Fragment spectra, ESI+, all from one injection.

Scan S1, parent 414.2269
91.0542;3.1
107.0855;13.7 C8H11+
119.0855;100.0 C9H11+
129.0544;3.2
133.0648;2.9
135.0803;14.7 C9H11O+
263.1298;2.5
Ion formula C24H32NO5+; adduct and structure open. Estimated probability 0.96. RT = 7.5 min

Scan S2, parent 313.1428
57.0701;5.8 C4H9+
62.8888;2.8
65.0387;11.8 C5H5+
78.0541;2.5
91.0672;18.0
121.0286;6.2 C7H5O2+ (loss of C12H16O2)
149.0232;100.0 C8H5O3+ (loss of C11H16O)
159.0910;2.6
205.0852;3.3
255.0657;3.1
Ion formula C19H21O4+; adduct and structure open. Estimated probability 1.00. RT = 7.6 min

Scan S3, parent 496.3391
57.0701;4.2 C4H9+
60.0809;19.2 C3H10N+
71.0729;7.0
71.0854;2.6
86.0963;60.3 C5H12N+
98.9841;3.8
104.1069;100.0 C5H14NO+
124.9997;31.5 C2H6O4P+
184.0732;89.8 C5H15NO4P+
478.3288;6.1 C24H49NO6P+ (loss of H2O)
496.3391;25.6 C24H51NO7P+ precursor
Level 3: LPC 16:0 | C24H50NO7P | [M+H]+. RT = 7.6 min

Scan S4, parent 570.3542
60.0809;17.0 C3H10N+
67.0542;7.6 C5H7+
71.0730;5.7
79.0540;7.4 C6H7+
81.0700;2.9
86.0963;45.0 C5H12N+
93.0697;4.8 C7H9+
95.0858;2.3
98.9842;3.7
104.1069;100.0 C5H14NO+
105.0700;3.3
117.0699;2.1
119.0857;2.0
124.9997;24.6 C2H6O4P+
131.0857;3.6
184.0731;80.6 C5H15NO4P+
385.2731;20.9 C25H37O3+ (loss of C5H16NO4P)
552.3427;6.7 C30H51NO6P+ (loss of H2O)
570.3553;34.1 C30H53NO7P+ precursor
Level 3: LPC 22:5 | C30H52NO7P | [M+H]+. RT = 7.6 min

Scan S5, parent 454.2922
55.0546;2.2
57.0337;5.3 C3H5O+
57.0701;24.2 C4H9+
62.0602;26.5 C2H8NO+
67.0542;3.8
69.0699;4.5 C5H9+
71.0854;15.1 C5H11+
81.0698;6.2 C6H9+
83.0853;5.0 C6H11+
85.1010;6.7 C6H13+
95.0854;9.1 C7H11+
97.1012;2.7
98.9842;7.3 H4O4P+
109.1013;3.0
155.0104;5.9 C3H8O5P+
169.0255;3.1
237.8435;2.0
282.2787;11.0 C18H36NO+ (loss of C3H9O6P)
313.2733;100.0 C19H37O3+ (loss of C2H8NO4P)
393.2399;7.0 C19H38O6P+ (loss of C2H7NO)
436.2785;3.7
454.2894;2.4 C21H45NO7P+ precursor
Fragments are those of a lysophosphatidylethanolamine. Mass fits LPE 16:0, C21H44NO7P, as [M+H]+. Branching and the place of the chain on the backbone are not determined. RT = 7.6 min

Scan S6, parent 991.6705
60.0810;10.7 C3H10N+
71.0731;3.6
86.0963;35.7 C5H12N+
104.1069;90.8 C5H14NO+
124.9997;18.1 C2H6O4P+
184.0732;76.8 C5H15NO4P+
313.2732;2.3
478.3289;8.5 C24H49NO6P+
496.3391;100.0 C24H51NO7P+
991.6722;3.3 C48H101N2O14P2+ precursor
Ion formula C48H101N2O14P2+; adduct and structure open. Likely class: Glycerophospholipids. Estimated probability 0.98. RT = 7.6 min

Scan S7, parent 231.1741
67.0542;1.3 C5H7+ (loss of C11H16O)
69.0698;1.9 C5H9+ (loss of C11H14O)
91.0541;2.0 C7H7+ (loss of C9H16O)
93.0698;4.9 C7H9+ (loss of C9H14O)
95.0854;1.1 C7H11+ (loss of C9H12O)
105.0696;3.6 C8H9+ (loss of C8H14O)
107.0854;1.4 C8H11+ (loss of C8H12O)
109.1010;2.6 C8H13+ (loss of C8H10O)
119.0853;2.5 C9H11+ (loss of C7H12O)
121.0646;25.2 C8H9O+ (loss of C8H14)
123.0804;5.2 C8H11O+ (loss of C8H12)
131.0856;1.5 C10H11+ (loss of C6H12O)
133.1011;2.6 C10H13+ (loss of C6H10O)
135.0802;3.2 C9H11O+ (loss of C7H12)
145.1011;1.2 C11H13+ (loss of C5H10O)
147.1167;3.6 C11H15+ (loss of C5H8O)
157.1012;1.4 C12H13+ (loss of C4H10O)
159.0802;1.2 C11H11O+ (loss of C5H12)
161.0960;2.6 C11H13O+ (loss of C5H10)
175.1116;10.2 C12H15O+ (loss of C4H8)
188.1191;1.9
231.1740;100.0 C16H23O+ precursor
Ion formula C16H23O+; adduct and structure open. Estimated probability 1.00. RT = 7.5 min

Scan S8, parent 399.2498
55.0545;33.3 C4H7+
57.0700;99.3 C4H9+ (piece *CCCC)
59.0494;5.0 C3H7O+
83.0855;26.0 C6H11+
98.9840;22.2 H4O4P+
101.0961;46.5 C6H13O+ (piece *CCOCCCC)
124.9994;2.3
143.0103;10.7 C2H8O5P+
199.0728;100.0 C6H16O5P+
272.2834;2.2
282.2804;2.5
299.1613;46.6 C12H28O6P+ (piece *OP(=O)(OCCOCCCC)OCCOCCCC)
399.2492;12.1 C18H40O7P+ precursor
[M+H]+ of C18H39O7P: Tri(butoxyethyl)phosphate, CCCCOCCOP(=O)(OCCOCCCC)OCCOCCCC. Likely class: Organic phosphoric acids and derivatives. Estimated probability 0.97. RT = 7.6 min.
Candidates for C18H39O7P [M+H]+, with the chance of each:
Tri(butoxyethyl)phosphate, CCCCOCCOP(=O)(OCCOCCCC)OCCOCCCC 0.97
other 0.03

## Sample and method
Organism or sample type: Mus musculus
Instrument: Q Exactive
Preparation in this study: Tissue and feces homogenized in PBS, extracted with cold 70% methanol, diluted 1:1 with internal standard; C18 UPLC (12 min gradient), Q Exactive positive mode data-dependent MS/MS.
Material: gallbladder
Genotype: Baat knockout
Extract: 70% methanol
Title: BAAT knockout mouse metabolome
Tags: Mouse, bile acid, BAAT
Accession: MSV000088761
